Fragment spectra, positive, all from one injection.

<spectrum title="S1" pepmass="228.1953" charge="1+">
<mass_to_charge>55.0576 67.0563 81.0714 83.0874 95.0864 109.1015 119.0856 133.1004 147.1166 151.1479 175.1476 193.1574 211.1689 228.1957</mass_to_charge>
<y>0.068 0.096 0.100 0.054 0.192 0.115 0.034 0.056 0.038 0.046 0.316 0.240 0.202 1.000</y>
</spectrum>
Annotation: Ion formula C13H26NO2+; adduct and structure open. Class: Fatty Acyls. Estimated probability 1.00. Retention time: 200 s.
Peaks: m/z 228.1957 precursor | m/z 211.1689 C13H23O2+ (NH3 lost) | m/z 175.1476 C13H19+ (2 H2O + NH3 lost) | m/z 151.1479 C11H19+ (C2H7NO2 lost) | m/z 147.1166 C11H15+ (C2H11NO2 lost) | m/z 133.1004 C10H13+ (C3H13NO2 lost) | m/z 119.0856 C9H11+ (C4H15NO2 lost) | m/z 109.1015 C8H13+ (C5H13NO2 lost) | m/z 95.0864 C7H11+ (C6H15NO2 lost)

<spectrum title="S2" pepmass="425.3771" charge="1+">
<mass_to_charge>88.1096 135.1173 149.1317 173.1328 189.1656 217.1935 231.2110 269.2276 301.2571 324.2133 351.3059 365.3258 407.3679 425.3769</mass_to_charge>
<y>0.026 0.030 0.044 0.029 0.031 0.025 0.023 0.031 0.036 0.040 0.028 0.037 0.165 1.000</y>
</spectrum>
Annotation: Ion formula C30H49O+; adduct and structure open. Estimated probability 0.99. Retention time: 217 s.
Peaks: m/z 425.3769 precursor | m/z 407.3679 C30H47+ (H2O lost) | m/z 351.3059 C26H39+ (C4H10O lost) | m/z 269.2276 C20H29+ (C10H20O lost) | m/z 231.2110 C17H27+ (C13H22O lost) | m/z 173.1328 C13H17+ | m/z 149.1317 C11H17+ | m/z 135.1173 C10H15+

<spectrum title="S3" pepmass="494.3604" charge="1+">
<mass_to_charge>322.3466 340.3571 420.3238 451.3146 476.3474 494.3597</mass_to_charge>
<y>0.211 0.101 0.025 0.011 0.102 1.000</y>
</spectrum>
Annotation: Lipid LPE O-20:1 (C25H52NO6P, [M+H]+); chains and positions are not fixed. Estimated probability 0.91. Retention time: 228 s.
Peaks: m/z 494.3597 precursor | m/z 476.3474 C25H51NO5P+ (H2O lost) | m/z 420.3238 C22H47NO4P+ (C3H6O2 lost) | m/z 340.3571 C22H46NO+ (C3H7O5P lost) | m/z 322.3466 C22H44N+ (C3H9O6P lost)

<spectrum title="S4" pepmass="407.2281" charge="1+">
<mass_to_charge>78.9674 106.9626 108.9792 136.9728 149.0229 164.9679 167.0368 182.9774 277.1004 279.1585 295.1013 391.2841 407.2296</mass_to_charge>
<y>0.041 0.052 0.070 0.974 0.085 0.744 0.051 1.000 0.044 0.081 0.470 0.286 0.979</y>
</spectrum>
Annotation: C20H39O4S2+; most likely C20H38O4S2 as [M+H]+. No structure assigned. Estimated probability 0.92. Retention time: 240 s.
Peaks: m/z 407.2296 precursor | m/z 182.9774 C4H7O4S2+ | m/z 167.0368 C5H11O4S+ | m/z 164.9679 C4H5O3S2+ | m/z 136.9728 C3H5O2S2+ | m/z 106.9626 C2H3OS2+ | m/z 78.9674 CH3S2+
Chance of each structure for C20H38O4S2 [M+H]+: 0.36 CCCCC(CC)COC(=O)CSSCC(=O)OCC(CC)CCCC | 0.05 CCCCC(C)CCOC(=O)CSSCC(=O)OCCC(C)CCCC | 0.05 CC(C)CCC(C)COC(=O)CSSCC(=O)OCC(C)CCC(C)C | 0.04 octyl 2-[(2-octoxy-2-oxoethyl)disulfanyl]acetate, CCCCCCCCOC(=O)CSSCC(=O)OCCCCCCCC | 0.04 CCCC(C)C(C)COC(=O)CSSCC(=O)OCC(C)C(C)CCC | 0.46 not listed

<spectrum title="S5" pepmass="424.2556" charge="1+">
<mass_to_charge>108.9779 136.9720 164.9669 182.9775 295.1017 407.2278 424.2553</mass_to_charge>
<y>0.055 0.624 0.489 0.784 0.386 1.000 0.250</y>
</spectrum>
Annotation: C20H42NO4S2+; most likely C20H38O4S2 as [M+NH4]+. No structure assigned. Estimated probability 0.95. Retention time: 241 s.
Peaks: m/z 424.2553 precursor | m/z 407.2278 C20H39O4S2+ (NH3 lost) | m/z 295.1017 C12H23O4S2+ (C8H19N lost) | m/z 182.9775 C4H7O4S2+ | m/z 164.9669 C4H5O3S2+ | m/z 136.9720 C3H5O2S2+ | m/z 108.9779 C2H5OS2+
Chance of each structure for C20H38O4S2 [M+NH4]+: 0.29 CCCCC(CC)COC(=O)CSSCC(=O)OCC(CC)CCCC | 0.14 CC(C)CCCCCOC(=O)CSSCC(=O)OCCCCCC(C)C | 0.07 octyl 2-[(2-octoxy-2-oxoethyl)disulfanyl]acetate, CCCCCCCCOC(=O)CSSCC(=O)OCCCCCCCC | 0.04 CCCCC(C)CCOC(=O)CSSCC(=O)OCCC(C)CCCC | 0.03 CC(C)CCC(C)COC(=O)CSSCC(=O)OCC(C)CCC(C)C | 0.43 not listed

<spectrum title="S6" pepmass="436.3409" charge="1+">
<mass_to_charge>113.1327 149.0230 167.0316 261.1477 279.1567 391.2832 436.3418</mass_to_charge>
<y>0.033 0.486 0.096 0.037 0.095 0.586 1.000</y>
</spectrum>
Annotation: C26H46NO4+; most likely C26H42O4 as [M+NH4]+. No structure assigned. Class: Benzene and substituted derivatives. Estimated probability 0.94. Retention time: 243 s.
Peaks: m/z 436.3418 precursor | m/z 391.2832 C24H39O4+ (C2H7N lost) | m/z 149.0230 C8H5O3+ | m/z 113.1327 C8H17+

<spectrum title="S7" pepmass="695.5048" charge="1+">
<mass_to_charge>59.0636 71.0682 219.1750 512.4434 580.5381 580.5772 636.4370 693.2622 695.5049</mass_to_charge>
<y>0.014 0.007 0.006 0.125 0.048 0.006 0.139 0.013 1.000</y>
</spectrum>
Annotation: Lipid SM 32:2;O2 (C37H73N2O6P, [M+Na]+); chains and positions are not fixed. Estimated probability 0.95. Retention time: 274 s.
Peaks: m/z 695.5049 precursor | m/z 636.4370 C34H64NNaO6P+ (C3H9N lost) | m/z 219.1750 C15H23O+

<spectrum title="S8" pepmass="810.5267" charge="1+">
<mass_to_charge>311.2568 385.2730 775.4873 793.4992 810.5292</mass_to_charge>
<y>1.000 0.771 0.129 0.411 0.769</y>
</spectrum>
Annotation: C44H77NO10P+; most likely C44H73O10P as [M+NH4]+. No structure assigned. Class: Glycerophospholipids. Estimated probability 0.98. Retention time: 274 s.
Peaks: m/z 810.5292 precursor | m/z 793.4992 C44H74O10P+ (NH3 lost) | m/z 775.4873 C44H72O9P+ (H2O + NH3 lost) | m/z 311.2568 C19H35O3+

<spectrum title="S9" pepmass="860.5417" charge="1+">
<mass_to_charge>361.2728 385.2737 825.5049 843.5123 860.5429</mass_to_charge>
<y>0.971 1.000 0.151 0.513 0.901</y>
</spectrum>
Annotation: Ion formula probably C48H79NO10P+. Retention time: 282 s.
Peaks: m/z 860.5429 precursor | m/z 843.5123 C48H76O10P+ (NH3 lost) | m/z 825.5049 C48H74O9P+ (H2O + NH3 lost) | m/z 385.2737 C25H37O3+ | m/z 361.2728 C23H37O3+

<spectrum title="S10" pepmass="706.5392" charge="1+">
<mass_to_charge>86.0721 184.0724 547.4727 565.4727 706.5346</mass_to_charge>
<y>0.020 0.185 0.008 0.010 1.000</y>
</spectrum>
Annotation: PC 30:0, C38H76NO8P, [M+H]+; phosphatidylcholine by its class-specific fragments. Retention time: 293 s.
Peaks: m/z 706.5346 precursor | m/z 565.4727 C35H66O3P+ (C3H11NO5 lost) | m/z 547.4727 C35H63O4+ (C3H14NO4P lost) | m/z 184.0724 C5H15NO4P+

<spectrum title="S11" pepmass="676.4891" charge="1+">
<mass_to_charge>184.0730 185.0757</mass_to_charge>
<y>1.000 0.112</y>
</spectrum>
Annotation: phosphatidylcholine; PC 28:1; C36H70NO8P; [M+H]+. Retention time: 296 s.
Peaks: m/z 184.0730 C5H15NO4P+

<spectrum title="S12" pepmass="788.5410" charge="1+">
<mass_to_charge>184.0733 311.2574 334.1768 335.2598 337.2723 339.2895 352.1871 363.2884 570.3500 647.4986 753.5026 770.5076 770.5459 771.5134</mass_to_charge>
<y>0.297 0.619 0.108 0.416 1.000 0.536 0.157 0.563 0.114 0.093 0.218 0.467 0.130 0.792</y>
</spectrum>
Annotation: Ion formula C42H79NO10P+; adduct and structure open. Class: Glycerophospholipids. Estimated probability 0.92. Retention time: 297 s.
Peaks: m/z 771.5134 C42H76O10P+ (NH3 lost) | m/z 770.5076 C42H75O10P+• | m/z 753.5026 C42H74O9P+ (H2O + NH3 lost) | m/z 647.4986 C36H72O7P+ (C6H7NO3 lost) | m/z 363.2884 C23H39O3+ | m/z 352.1871 C15H31NO6P+ | m/z 339.2895 C21H39O3+ | m/z 337.2723 C21H37O3+ | m/z 334.1768 C15H29NO5P+ | m/z 311.2574 C19H35O3+ | m/z 184.0733 C5H15NO4P+

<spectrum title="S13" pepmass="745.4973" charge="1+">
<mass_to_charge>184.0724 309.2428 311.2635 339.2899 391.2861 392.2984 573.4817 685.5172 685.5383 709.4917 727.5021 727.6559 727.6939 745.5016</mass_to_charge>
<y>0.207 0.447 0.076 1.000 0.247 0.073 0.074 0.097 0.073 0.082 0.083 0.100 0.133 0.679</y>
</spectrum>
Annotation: C40H74O10P+; most likely C40H73O10P as [M+H]+. No structure assigned. Class: Glycerophospholipids. Estimated probability 0.90. Retention time: 299 s.
Peaks: m/z 745.5016 precursor | m/z 391.2861 C24H39O4+ | m/z 339.2899 C21H39O3+ | m/z 309.2428 C19H33O3+ | m/z 184.0724 C9H12O4+•

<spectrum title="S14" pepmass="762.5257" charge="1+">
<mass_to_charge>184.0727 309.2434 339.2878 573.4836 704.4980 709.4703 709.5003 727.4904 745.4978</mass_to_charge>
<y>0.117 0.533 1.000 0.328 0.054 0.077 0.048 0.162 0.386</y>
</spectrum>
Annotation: Fragments are those of a phosphatidylglycerol (or its isomer BMP). Mass fits PG 34:3, C40H73O10P, as [M+NH4]+. Retention time: 299 s.
Peaks: m/z 745.4978 C40H74O10P+ (NH3 lost) | m/z 727.4904 C40H72O9P+ (H2O + NH3 lost) | m/z 709.5003 C37H74O10P+ (C3H3N lost) | m/z 339.2878 C21H39O3+ | m/z 309.2434 C19H33O3+

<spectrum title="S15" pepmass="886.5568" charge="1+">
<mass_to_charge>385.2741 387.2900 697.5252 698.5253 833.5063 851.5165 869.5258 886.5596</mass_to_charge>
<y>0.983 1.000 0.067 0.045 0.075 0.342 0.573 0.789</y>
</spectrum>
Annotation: C50H81NO10P+; most likely C50H77O10P as [M+NH4]+. No structure assigned. Class: Glycerophospholipids. Estimated probability 0.98. Retention time: 302 s.
Peaks: m/z 886.5596 precursor | m/z 698.5253 C43H73NO4P+ (C7H8O6 lost) | m/z 387.2900 C25H39O3+ | m/z 385.2741 C25H37O3+

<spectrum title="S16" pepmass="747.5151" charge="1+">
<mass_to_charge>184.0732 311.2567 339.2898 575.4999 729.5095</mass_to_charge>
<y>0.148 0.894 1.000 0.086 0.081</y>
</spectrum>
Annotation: C40H76O10P+; most likely C40H75O10P as [M+H]+. No structure assigned. Class: Glycerophospholipids. Estimated probability 0.98. Retention time: 307 s.
Peaks: m/z 729.5095 C40H74O9P+ (H2O lost) | m/z 575.4999 C37H67O4+ (C3H9O6P lost) | m/z 339.2898 C21H39O3+ | m/z 311.2567 C19H35O3+ | m/z 184.0732 C9H12O4+•

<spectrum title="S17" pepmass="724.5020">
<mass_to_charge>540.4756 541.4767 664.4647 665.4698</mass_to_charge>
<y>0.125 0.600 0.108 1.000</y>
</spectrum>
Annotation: No confident match or formula. Retention time: 314 s.

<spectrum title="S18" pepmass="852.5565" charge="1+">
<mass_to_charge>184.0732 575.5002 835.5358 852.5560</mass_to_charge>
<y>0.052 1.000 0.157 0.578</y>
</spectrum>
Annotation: phosphatidylinositol; PI 34:2; C43H79O13P; [M+NH4]+. Retention time: 318 s.
Peaks: m/z 852.5560 precursor | m/z 835.5358 C43H80O13P+ (NH3 lost) | m/z 575.5002 C37H67O4+

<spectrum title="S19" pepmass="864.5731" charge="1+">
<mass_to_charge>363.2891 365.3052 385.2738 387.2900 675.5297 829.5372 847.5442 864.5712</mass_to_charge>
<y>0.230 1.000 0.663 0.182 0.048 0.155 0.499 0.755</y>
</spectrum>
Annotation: Ion formula probably C48H83NO10P+. Retention time: 321 s.
Peaks: m/z 864.5712 precursor | m/z 847.5442 C48H80O10P+ (NH3 lost) | m/z 829.5372 C48H78O9P+ (H2O + NH3 lost) | m/z 387.2900 C25H39O3+ | m/z 385.2738 C25H37O3+ | m/z 365.3052 C23H41O3+ | m/z 363.2891 C23H39O3+

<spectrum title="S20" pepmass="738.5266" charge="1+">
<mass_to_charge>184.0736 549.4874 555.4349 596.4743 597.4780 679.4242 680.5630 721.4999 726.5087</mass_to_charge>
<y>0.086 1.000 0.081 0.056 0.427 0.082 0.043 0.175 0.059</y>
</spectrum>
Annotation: Fragments are those of a phosphatidylglycerol (or its isomer BMP). Mass fits PG 32:1, C38H73O10P, as [M+NH4]+. Retention time: 322 s.
Peaks: m/z 721.4999 C38H74O10P+ (NH3 lost) | m/z 549.4874 C35H65O4+ (C3H12NO6P lost)

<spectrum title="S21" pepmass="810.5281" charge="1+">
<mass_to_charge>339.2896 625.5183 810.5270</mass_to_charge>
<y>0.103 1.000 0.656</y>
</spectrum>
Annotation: Ion formula C44H77NO10P+; adduct and structure open. Class: Glycerophospholipids. Estimated probability 0.97. Retention time: 331 s.
Peaks: m/z 810.5270 precursor | m/z 339.2896 C21H39O3+

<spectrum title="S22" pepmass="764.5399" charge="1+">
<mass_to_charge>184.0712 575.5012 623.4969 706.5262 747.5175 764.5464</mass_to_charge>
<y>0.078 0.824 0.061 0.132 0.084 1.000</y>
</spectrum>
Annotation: Lipid: PG 34:2 (C40H75O10P, [M+NH4]+). Retention time: 333 s.
Peaks: m/z 764.5464 precursor | m/z 747.5175 C40H76O10P+ (NH3 lost) | m/z 575.5012 C37H67O4+ (C3H12NO6P lost)

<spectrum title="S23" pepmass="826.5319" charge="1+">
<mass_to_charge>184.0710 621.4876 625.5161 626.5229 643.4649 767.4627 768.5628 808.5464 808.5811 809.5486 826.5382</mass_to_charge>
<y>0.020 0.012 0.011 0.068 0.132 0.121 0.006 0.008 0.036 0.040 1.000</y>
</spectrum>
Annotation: C46H78NNaO8P+; most likely C46H78NO8P as [M+Na]+. No structure assigned. Class: Glycerophospholipids. Estimated probability 0.95. Retention time: 335 s.
Peaks: m/z 826.5382 precursor | m/z 767.4627 C43H69NaO8P+ (C3H9N lost)

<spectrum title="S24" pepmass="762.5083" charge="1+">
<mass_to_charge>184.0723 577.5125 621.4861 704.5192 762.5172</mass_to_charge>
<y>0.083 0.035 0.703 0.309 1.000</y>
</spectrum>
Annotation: Level 4: C43H73NO8P+. Retention time: 337 s.
Peaks: m/z 184.0723 C5H15NO4P+

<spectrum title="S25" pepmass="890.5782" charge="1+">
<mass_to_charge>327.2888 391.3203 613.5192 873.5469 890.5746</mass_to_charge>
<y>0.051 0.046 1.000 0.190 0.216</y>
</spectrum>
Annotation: [M+NH4]+ of PI 37:4, C46H81O13P (rule-based lipid annotation). Sum composition; the individual chains are not resolved. Retention time: 339 s.
Peaks: m/z 890.5746 precursor | m/z 873.5469 C46H82O13P+ (NH3 lost) | m/z 613.5192 C40H69O4+ | m/z 391.3203 C25H43O3+ | m/z 327.2888 C20H39O3+

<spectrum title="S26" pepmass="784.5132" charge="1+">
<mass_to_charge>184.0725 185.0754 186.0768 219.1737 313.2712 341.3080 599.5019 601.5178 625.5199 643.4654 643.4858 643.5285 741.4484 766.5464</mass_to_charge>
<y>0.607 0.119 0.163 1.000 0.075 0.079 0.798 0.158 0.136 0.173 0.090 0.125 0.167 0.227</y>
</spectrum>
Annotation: Lipid: PS 36:4 (C42H74NO10P, [M+H]+). Only the total of carbons and double bonds is known. Retention time: 341 s.
Peaks: m/z 643.5285 C41H71O5+ (CH4NO5P lost) | m/z 643.4858 C40H68O4P+ (C2H7NO6 lost) | m/z 625.5199 C41H69O4+ (CH6NO6P lost) | m/z 601.5178 C39H69O4+ (C3H6NO6P lost) | m/z 599.5019 C39H67O4+ (C3H8NO6P lost) | m/z 219.1737 C15H23O+

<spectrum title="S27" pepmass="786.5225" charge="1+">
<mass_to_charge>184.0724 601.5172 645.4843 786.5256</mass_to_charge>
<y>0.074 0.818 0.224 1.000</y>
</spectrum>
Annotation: Level 3: PS 36:3 | C42H76NO10P | [M+H]+. Retention time: 341 s.
Peaks: m/z 786.5256 precursor | m/z 645.4843 C36H70O7P+ (C6H7NO3 lost) | m/z 601.5172 C39H69O4+ (C3H8NO6P lost)

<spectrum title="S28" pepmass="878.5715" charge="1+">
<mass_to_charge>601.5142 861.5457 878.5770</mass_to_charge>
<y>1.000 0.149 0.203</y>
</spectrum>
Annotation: phosphatidylinositol; PI 36:3; C45H81O13P; [M+NH4]+. Retention time: 349 s.
Peaks: m/z 878.5770 precursor | m/z 861.5457 C45H82O13P+ (NH3 lost)

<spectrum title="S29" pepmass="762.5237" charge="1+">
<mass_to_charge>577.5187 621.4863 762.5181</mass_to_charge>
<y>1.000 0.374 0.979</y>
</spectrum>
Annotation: Lipid: PS 34:1 (C40H76NO10P, [M+H]+). Sum composition; the individual chains are not resolved. Retention time: 355 s.
Peaks: m/z 621.4863 C34H70O7P+ (C6H7NO3 lost) | m/z 577.5187 C37H69O4+ (C3H8NO6P lost)

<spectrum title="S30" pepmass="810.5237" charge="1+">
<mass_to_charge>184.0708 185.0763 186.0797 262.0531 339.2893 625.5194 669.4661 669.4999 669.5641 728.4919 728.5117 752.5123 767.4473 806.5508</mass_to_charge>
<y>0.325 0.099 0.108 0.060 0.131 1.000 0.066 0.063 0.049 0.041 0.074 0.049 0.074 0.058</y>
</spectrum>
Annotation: Ion formula C44H77NO10P+; adduct and structure open. Class: Glycerophospholipids. Estimated probability 0.99. Retention time: 356 s.
Peaks: m/z 669.4999 C42H70O4P+ (C2H7NO6 lost) | m/z 339.2893 C21H39O3+

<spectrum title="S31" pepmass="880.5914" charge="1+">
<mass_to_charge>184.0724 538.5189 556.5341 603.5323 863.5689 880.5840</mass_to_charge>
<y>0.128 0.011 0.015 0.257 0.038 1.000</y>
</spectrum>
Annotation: Formula only (level 4): ion C45H87NO13P+; adduct uncertain. Retention time: 356 s.
Peaks: m/z 880.5840 precursor | m/z 863.5689 C45H84O13P+ (NH3 lost) | m/z 603.5323 C39H71O4+ | m/z 538.5189 C34H68NO3+ | m/z 184.0724 C5H15NO4P+

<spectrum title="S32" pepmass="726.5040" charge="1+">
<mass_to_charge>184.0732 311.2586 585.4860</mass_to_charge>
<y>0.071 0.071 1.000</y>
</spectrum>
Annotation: Ion formula C40H73NO8P+; adduct and structure open. Class: Glycerophospholipids. Estimated probability 0.97. Retention time: 357 s.
Peaks: m/z 585.4860 C38H65O4+ (C2H8NO4P lost) | m/z 311.2586 C19H35O3+ | m/z 184.0732 C5H15NO4P+

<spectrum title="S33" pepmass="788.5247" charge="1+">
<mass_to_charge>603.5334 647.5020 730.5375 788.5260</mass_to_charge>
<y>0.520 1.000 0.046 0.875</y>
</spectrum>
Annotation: phosphatidylethanolamine; PE 40:8; C45H74NO8P; [M+H]+. Retention time: 359 s.
Peaks: m/z 788.5260 precursor | m/z 603.5334 C39H71O4+ (C6H4NO4P lost)

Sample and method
Organism: Homo sapiens
Study design: Lipidomics of HuH-7_Lok liver cells with stable overexpression of NAFLD-associated genes (TM6SF2 wild type and E167K variant) or antisense knockdown, grown in delipidated serum medium and loaded with oleic acid. The design compares variant and wild-type overexpression with vector controls, and knockdown with scrambled controls.
Strain: HuH-7_Lok
Dose: 200 uM
Method: positive mode QTOF
Treatment: BSA-oleic acid
Genotype: scrambled control
Medium: delipidated serum DMEM
Time: 24 hours
Material: cells
Data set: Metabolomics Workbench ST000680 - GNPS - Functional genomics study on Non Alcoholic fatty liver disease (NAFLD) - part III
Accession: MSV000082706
